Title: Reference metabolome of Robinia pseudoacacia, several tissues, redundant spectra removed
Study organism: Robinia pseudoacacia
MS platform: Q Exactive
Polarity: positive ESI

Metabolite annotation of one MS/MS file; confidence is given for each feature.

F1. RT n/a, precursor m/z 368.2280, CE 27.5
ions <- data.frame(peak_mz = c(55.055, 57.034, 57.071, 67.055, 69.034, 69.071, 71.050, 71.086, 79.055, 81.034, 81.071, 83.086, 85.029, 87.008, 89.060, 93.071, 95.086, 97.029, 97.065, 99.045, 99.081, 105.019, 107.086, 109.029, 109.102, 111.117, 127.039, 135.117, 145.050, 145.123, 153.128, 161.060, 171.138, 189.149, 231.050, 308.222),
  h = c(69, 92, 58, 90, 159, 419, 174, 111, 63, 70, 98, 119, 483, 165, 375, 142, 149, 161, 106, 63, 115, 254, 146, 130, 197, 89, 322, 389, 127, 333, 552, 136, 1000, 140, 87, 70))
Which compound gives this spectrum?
Likely formula C16H30O8 ([M+NH4]+, ion C16H34NO8+).
Assigned peaks: m/z 189.149 C10H21O3+ | m/z 171.138 C10H19O2+ | m/z 161.060 C10H9O2+ | m/z 153.128 C10H17O+ | m/z 145.123 C8H17O2+ | m/z 145.050 C6H9O4+ | m/z 135.117 C10H15+ | m/z 127.039 C6H7O3+ | m/z 111.117 C8H15+ | m/z 109.102 C8H13+ | m/z 109.029 C6H5O2+ | m/z 107.086 C8H11+ | m/z 105.019 C3H5O4+ | m/z 99.081 C6H11O+ | m/z 99.045 C5H7O2+ | m/z 97.065 C6H9O+ | m/z 97.029 C5H5O2+ | m/z 95.086 C7H11+ | m/z 93.071 C7H9+ | m/z 89.060 C4H9O2+ | m/z 87.008 C3H3O3+ | m/z 85.029 C4H5O2+ | m/z 83.086 C6H11+ | m/z 81.071 C6H9+ | m/z 81.034 C5H5O+ | m/z 79.055 C6H7+ | m/z 71.086 C5H11+ | m/z 71.050 C4H7O+ | m/z 69.071 C5H9+ | m/z 69.034 C4H5O+ | m/z 67.055 C5H7+ | m/z 57.071 C4H9+ | m/z 57.034 C3H5O+ | m/z 55.055 C4H7+

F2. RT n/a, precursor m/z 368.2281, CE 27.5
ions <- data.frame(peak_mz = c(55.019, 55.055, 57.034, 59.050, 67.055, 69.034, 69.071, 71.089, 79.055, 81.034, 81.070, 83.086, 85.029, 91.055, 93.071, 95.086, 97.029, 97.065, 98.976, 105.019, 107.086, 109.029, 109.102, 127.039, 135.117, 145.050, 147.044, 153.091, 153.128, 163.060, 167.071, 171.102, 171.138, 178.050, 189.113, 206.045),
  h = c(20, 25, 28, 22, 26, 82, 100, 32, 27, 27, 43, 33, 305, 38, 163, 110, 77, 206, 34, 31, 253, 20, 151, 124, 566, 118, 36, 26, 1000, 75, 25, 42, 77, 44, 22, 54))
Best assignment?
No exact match. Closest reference: 2-(hydroxymethyl)-6-(6-hydroxy-6-methyl-3-propan-2-ylcyclohex-3-en-1-yl)oxyoxane-3,4,5-triol, CC(C)C1=CCC(C)(O)C(OC2OC(CO)C(O)C(O)C2O)C1 ([M+NH4]+ 350.2173), shifted by +18.0106 (+H2O). That gives C16H34NO8+. The scaffold is a hypothesis.
Assigned peaks: m/z 171.138 C10H19O2+ | m/z 163.060 C6H11O5+ | m/z 153.128 C10H17O+ | m/z 145.050 C6H9O4+ | m/z 135.117 C10H15+ | m/z 127.039 C6H7O3+ | m/z 109.102 C8H13+ | m/z 107.086 C8H11+ | m/z 97.065 C6H9O+ | m/z 97.029 C5H5O2+ | m/z 95.086 C7H11+ | m/z 93.071 C7H9+ | m/z 91.055 C7H7+ | m/z 85.029 C4H5O2+ | m/z 81.070 C6H9+ | m/z 79.055 C6H7+ | m/z 69.071 C5H9+ | m/z 69.034 C4H5O+ | m/z 67.055 C5H7+ | m/z 59.050 C3H7O+ | m/z 55.055 C4H7+

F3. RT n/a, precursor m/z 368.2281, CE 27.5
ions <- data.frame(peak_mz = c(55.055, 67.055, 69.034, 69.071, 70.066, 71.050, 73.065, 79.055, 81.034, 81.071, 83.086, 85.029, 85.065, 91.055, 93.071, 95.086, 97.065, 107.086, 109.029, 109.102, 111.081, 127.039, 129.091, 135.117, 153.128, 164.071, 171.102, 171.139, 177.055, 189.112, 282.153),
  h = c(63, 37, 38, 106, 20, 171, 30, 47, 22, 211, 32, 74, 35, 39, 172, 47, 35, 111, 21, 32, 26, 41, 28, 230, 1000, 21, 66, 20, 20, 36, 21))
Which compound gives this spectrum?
Likely formula C16H30O8 ([M+NH4]+, ion C16H34NO8+).
Assigned peaks: m/z 171.102 C9H15O3+ | m/z 153.128 C10H17O+ | m/z 135.117 C10H15+ | m/z 127.039 C6H7O3+ | m/z 107.086 C8H11+ | m/z 95.086 C7H11+ | m/z 93.071 C7H9+ | m/z 85.029 C4H5O2+ | m/z 81.071 C6H9+ | m/z 79.055 C6H7+ | m/z 71.050 C4H7O+ | m/z 69.071 C5H9+ | m/z 55.055 C4H7+

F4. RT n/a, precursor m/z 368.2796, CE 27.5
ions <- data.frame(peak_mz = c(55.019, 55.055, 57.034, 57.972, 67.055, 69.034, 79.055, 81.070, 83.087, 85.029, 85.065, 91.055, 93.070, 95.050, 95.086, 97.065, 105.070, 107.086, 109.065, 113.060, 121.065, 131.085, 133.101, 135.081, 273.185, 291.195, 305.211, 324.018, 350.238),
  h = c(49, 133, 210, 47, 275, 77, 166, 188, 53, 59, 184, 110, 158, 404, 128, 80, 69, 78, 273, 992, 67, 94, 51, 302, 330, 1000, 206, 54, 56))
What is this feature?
Ion formula C21H38NO4+; adduct and structure open.
Assigned peaks: m/z 305.211 C19H29O3+ | m/z 291.195 C18H27O3+ | m/z 273.185 C18H25O2+ | m/z 135.081 C9H11O+ | m/z 133.101 C10H13+ | m/z 131.085 C10H11+ | m/z 121.065 C8H9O+ | m/z 113.060 C6H9O2+ | m/z 109.065 C7H9O+ | m/z 107.086 C8H11+ | m/z 105.070 C8H9+ | m/z 97.065 C6H9O+ | m/z 95.086 C7H11+ | m/z 95.050 C6H7O+ | m/z 93.070 C7H9+ | m/z 91.055 C7H7+ | m/z 85.065 C5H9O+ | m/z 85.029 C4H5O2+ | m/z 83.087 C6H11+ | m/z 81.070 C6H9+ | m/z 79.055 C6H7+ | m/z 69.034 C4H5O+ | m/z 67.055 C5H7+ | m/z 57.034 C3H5O+ | m/z 55.055 C4H7+ | m/z 55.019 C3H3O+

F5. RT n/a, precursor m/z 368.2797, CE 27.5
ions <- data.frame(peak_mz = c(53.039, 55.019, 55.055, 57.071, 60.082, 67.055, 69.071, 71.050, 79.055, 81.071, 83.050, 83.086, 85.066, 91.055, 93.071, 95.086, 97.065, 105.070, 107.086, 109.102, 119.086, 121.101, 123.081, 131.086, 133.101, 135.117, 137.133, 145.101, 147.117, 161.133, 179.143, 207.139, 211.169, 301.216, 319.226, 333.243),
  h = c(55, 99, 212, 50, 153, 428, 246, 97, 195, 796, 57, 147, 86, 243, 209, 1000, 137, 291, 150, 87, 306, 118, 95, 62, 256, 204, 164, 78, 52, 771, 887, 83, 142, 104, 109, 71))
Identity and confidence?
Likely formula C21H34O4 ([M+NH4]+, ion C21H38NO4+).
Assigned peaks: m/z 333.243 C21H33O3+ | m/z 301.216 C20H29O2+ | m/z 211.169 C13H23O2+ | m/z 207.139 C13H19O2+ | m/z 179.143 C12H19O+ | m/z 161.133 C12H17+ | m/z 147.117 C11H15+ | m/z 145.101 C11H13+ | m/z 137.133 C10H17+ | m/z 135.117 C10H15+ | m/z 133.101 C10H13+ | m/z 131.086 C10H11+ | m/z 123.081 C8H11O+ | m/z 121.101 C9H13+ | m/z 119.086 C9H11+ | m/z 109.102 C8H13+ | m/z 107.086 C8H11+ | m/z 105.070 C8H9+ | m/z 97.065 C6H9O+ | m/z 95.086 C7H11+ | m/z 93.071 C7H9+ | m/z 91.055 C7H7+ | m/z 85.066 C5H9O+ | m/z 83.086 C6H11+ | m/z 83.050 C5H7O+ | m/z 81.071 C6H9+ | m/z 79.055 C6H7+ | m/z 71.050 C4H7O+ | m/z 69.071 C5H9+ | m/z 67.055 C5H7+ | m/z 57.071 C4H9+ | m/z 55.055 C4H7+ | m/z 55.019 C3H3O+ | m/z 53.039 C4H5+

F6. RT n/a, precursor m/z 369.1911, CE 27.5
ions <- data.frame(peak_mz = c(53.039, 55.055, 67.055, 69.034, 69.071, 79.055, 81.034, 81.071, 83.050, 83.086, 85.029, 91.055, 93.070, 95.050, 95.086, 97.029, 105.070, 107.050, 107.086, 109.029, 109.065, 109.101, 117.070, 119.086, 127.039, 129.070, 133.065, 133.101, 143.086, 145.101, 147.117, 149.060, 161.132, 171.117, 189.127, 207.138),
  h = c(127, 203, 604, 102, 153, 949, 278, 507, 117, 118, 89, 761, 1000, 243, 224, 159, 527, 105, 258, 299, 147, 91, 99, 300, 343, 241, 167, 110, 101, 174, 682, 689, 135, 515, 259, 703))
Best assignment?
Ion formula C19H29O7+; adduct and structure open.
Assigned peaks: m/z 207.138 C13H19O2+ | m/z 189.127 C13H17O+ | m/z 171.117 C13H15+ | m/z 161.132 C12H17+ | m/z 149.060 C9H9O2+ | m/z 147.117 C11H15+ | m/z 145.101 C11H13+ | m/z 143.086 C11H11+ | m/z 133.101 C10H13+ | m/z 133.065 C9H9O+ | m/z 129.070 C10H9+ | m/z 127.039 C6H7O3+ | m/z 119.086 C9H11+ | m/z 117.070 C9H9+ | m/z 109.101 C8H13+ | m/z 109.065 C7H9O+ | m/z 109.029 C6H5O2+ | m/z 107.086 C8H11+ | m/z 107.050 C7H7O+ | m/z 105.070 C8H9+ | m/z 97.029 C5H5O2+ | m/z 95.086 C7H11+ | m/z 95.050 C6H7O+ | m/z 93.070 C7H9+ | m/z 91.055 C7H7+ | m/z 85.029 C4H5O2+ | m/z 83.086 C6H11+ | m/z 83.050 C5H7O+ | m/z 81.071 C6H9+ | m/z 81.034 C5H5O+ | m/z 79.055 C6H7+ | m/z 69.071 C5H9+ | m/z 69.034 C4H5O+ | m/z 67.055 C5H7+ | m/z 55.055 C4H7+ | m/z 53.039 C4H5+

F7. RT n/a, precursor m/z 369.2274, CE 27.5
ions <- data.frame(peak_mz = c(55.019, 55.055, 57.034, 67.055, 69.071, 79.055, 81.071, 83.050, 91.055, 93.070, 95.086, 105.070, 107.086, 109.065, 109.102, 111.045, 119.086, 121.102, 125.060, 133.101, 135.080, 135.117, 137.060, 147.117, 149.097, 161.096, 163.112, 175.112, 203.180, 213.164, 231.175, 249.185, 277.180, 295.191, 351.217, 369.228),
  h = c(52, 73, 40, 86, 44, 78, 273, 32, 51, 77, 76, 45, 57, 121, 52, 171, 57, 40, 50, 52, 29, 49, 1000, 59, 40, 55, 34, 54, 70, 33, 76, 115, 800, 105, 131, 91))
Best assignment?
Ion formula C20H33O6+; adduct and structure open.
Assigned peaks: m/z 369.228 C20H33O6+ (precursor) | m/z 351.217 C20H31O5+ | m/z 295.191 C17H27O4+ | m/z 277.180 C17H25O3+ | m/z 249.185 C16H25O2+ | m/z 231.175 C16H23O+ | m/z 203.180 C15H23+ | m/z 175.112 C12H15O+ | m/z 161.096 C11H13O+ | m/z 149.097 C10H13O+ | m/z 147.117 C11H15+ | m/z 137.060 C8H9O2+ | m/z 135.117 C10H15+ | m/z 133.101 C10H13+ | m/z 125.060 C7H9O2+ | m/z 121.102 C9H13+ | m/z 119.086 C9H11+ | m/z 111.045 C6H7O2+ | m/z 109.102 C8H13+ | m/z 109.065 C7H9O+ | m/z 107.086 C8H11+ | m/z 105.070 C8H9+ | m/z 95.086 C7H11+ | m/z 93.070 C7H9+ | m/z 91.055 C7H7+ | m/z 81.071 C6H9+ | m/z 79.055 C6H7+ | m/z 69.071 C5H9+ | m/z 67.055 C5H7+ | m/z 57.034 C3H5O+ | m/z 55.055 C4H7+ | m/z 55.019 C3H3O+

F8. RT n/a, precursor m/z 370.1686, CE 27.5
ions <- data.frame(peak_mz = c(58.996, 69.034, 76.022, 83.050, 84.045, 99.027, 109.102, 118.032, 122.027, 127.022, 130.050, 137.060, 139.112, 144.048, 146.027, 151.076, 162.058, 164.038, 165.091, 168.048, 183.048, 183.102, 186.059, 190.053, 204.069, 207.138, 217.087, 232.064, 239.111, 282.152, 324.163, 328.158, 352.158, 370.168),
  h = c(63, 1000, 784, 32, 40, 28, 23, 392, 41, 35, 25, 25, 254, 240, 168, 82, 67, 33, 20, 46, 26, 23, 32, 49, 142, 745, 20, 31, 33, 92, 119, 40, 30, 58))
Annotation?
Likely formula C18H27NO5S ([M+H]+, ion C18H28NO5S+). Class: Carboxylic acids and derivatives.
Candidates for C18H27NO5S [M+H]+, with the chance of each: CC(=O)NC(CSC(C)CC(=O)C1C(C)=CC(=O)CC1(C)C)C(=O)O (in silico) 0.12 | something else 0.88
Assigned peaks: m/z 370.168 C18H28NO5S+ (precursor) | m/z 328.158 C16H26NO4S+ | m/z 324.163 C17H26NO3S+ | m/z 282.152 C15H24NO2S+ | m/z 207.138 C13H19O2+ | m/z 204.069 C8H14NO3S+ | m/z 190.053 C7H12NO3S+ | m/z 168.048 C8H10NOS+ | m/z 162.058 C6H12NO2S+ | m/z 151.076 C9H11O2+ | m/z 146.027 C5H8NO2S+ | m/z 144.048 C6H10NOS+ | m/z 139.112 C9H15O+ | m/z 122.027 C3H8NO2S+ | m/z 118.032 C4H8NOS+ | m/z 84.045 C4H6NO+ | m/z 76.022 C2H6NS+ | m/z 69.034 C4H5O+ | m/z 58.996 C2H3S+

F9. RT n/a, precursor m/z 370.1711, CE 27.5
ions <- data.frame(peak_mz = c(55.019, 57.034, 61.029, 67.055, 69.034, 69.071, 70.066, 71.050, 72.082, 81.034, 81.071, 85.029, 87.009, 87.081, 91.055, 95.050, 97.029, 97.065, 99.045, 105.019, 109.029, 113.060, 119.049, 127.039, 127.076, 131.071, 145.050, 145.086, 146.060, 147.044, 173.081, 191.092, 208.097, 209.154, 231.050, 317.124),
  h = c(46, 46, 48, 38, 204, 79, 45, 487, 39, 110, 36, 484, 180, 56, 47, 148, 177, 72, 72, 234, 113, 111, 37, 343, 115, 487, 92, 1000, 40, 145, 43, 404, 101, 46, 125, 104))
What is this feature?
Likely formula C14H24O10 ([M+NH4]+, ion C14H28NO10+). Class: Fatty Acyls.
Assigned peaks: m/z 317.124 C14H21O8+ | m/z 209.154 C13H21O2+ | m/z 208.097 C11H14NO3+ | m/z 191.092 C8H15O5+ | m/z 173.081 C8H13O4+ | m/z 147.044 C9H7O2+ | m/z 145.086 C7H13O3+ | m/z 145.050 C6H9O4+ | m/z 131.071 C6H11O3+ | m/z 127.076 C7H11O2+ | m/z 127.039 C6H7O3+ | m/z 113.060 C6H9O2+ | m/z 109.029 C6H5O2+ | m/z 105.019 C3H5O4+ | m/z 99.045 C5H7O2+ | m/z 97.065 C6H9O+ | m/z 97.029 C5H5O2+ | m/z 95.050 C6H7O+ | m/z 91.055 C7H7+ | m/z 87.081 C5H11O+ | m/z 87.009 C3H3O3+ | m/z 85.029 C4H5O2+ | m/z 81.034 C5H5O+ | m/z 71.050 C4H7O+ | m/z 69.071 C5H9+ | m/z 69.034 C4H5O+ | m/z 61.029 C2H5O2+ | m/z 57.034 C3H5O+ | m/z 55.019 C3H3O+

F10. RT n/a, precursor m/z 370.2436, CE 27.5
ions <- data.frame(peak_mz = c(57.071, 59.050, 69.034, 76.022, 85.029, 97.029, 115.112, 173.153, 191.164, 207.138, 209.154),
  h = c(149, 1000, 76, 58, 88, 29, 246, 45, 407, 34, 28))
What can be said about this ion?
Likely formula C16H32O8 ([M+NH4]+, ion C16H36NO8+). Class: Organooxygen compounds.
Candidates for C16H32O8 [M+NH4]+, with the chance of each: CCCCOCC(C)OCC(C)OC1OC(CO)C(O)C(O)C1O (in silico) 0.17 | something else 0.83
Assigned peaks: m/z 191.164 C10H23O3+ | m/z 173.153 C10H21O2+ | m/z 115.112 C7H15O+ | m/z 85.029 C4H5O2+ | m/z 69.034 C4H5O+ | m/z 59.050 C3H7O+ | m/z 57.071 C4H9+

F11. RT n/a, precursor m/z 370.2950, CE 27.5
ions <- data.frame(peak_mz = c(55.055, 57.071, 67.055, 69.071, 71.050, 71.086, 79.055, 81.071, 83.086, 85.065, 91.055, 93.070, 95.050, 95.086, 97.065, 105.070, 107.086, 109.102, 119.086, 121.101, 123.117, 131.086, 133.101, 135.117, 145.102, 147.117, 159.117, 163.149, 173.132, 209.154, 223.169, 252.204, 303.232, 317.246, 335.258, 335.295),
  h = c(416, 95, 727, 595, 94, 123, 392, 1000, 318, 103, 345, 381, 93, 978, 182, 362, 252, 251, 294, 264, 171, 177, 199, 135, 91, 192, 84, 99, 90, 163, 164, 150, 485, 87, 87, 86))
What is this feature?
Likely formula C21H36O4 ([M+NH4]+, ion C21H40NO4+).
Assigned peaks: m/z 335.258 C21H35O3+ | m/z 303.232 C20H31O2+ | m/z 223.169 C14H23O2+ | m/z 209.154 C13H21O2+ | m/z 173.132 C13H17+ | m/z 163.149 C12H19+ | m/z 159.117 C12H15+ | m/z 147.117 C11H15+ | m/z 145.102 C11H13+ | m/z 135.117 C10H15+ | m/z 133.101 C10H13+ | m/z 131.086 C10H11+ | m/z 123.117 C9H15+ | m/z 121.101 C9H13+ | m/z 119.086 C9H11+ | m/z 109.102 C8H13+ | m/z 107.086 C8H11+ | m/z 105.070 C8H9+ | m/z 97.065 C6H9O+ | m/z 95.086 C7H11+ | m/z 95.050 C6H7O+ | m/z 93.070 C7H9+ | m/z 91.055 C7H7+ | m/z 85.065 C5H9O+ | m/z 83.086 C6H11+ | m/z 81.071 C6H9+ | m/z 79.055 C6H7+ | m/z 71.086 C5H11+ | m/z 71.050 C4H7O+ | m/z 69.071 C5H9+ | m/z 67.055 C5H7+ | m/z 57.071 C4H9+ | m/z 55.055 C4H7+

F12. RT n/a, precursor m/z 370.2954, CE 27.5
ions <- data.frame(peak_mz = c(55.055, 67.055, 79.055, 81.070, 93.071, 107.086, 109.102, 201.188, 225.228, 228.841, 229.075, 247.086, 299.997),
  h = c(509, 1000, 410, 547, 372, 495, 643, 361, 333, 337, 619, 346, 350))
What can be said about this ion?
Ion formula C21H40NO4+; adduct and structure open.
Assigned peaks: m/z 109.102 C8H13+ | m/z 107.086 C8H11+ | m/z 93.071 C7H9+ | m/z 81.070 C6H9+ | m/z 79.055 C6H7+ | m/z 67.055 C5H7+ | m/z 55.055 C4H7+
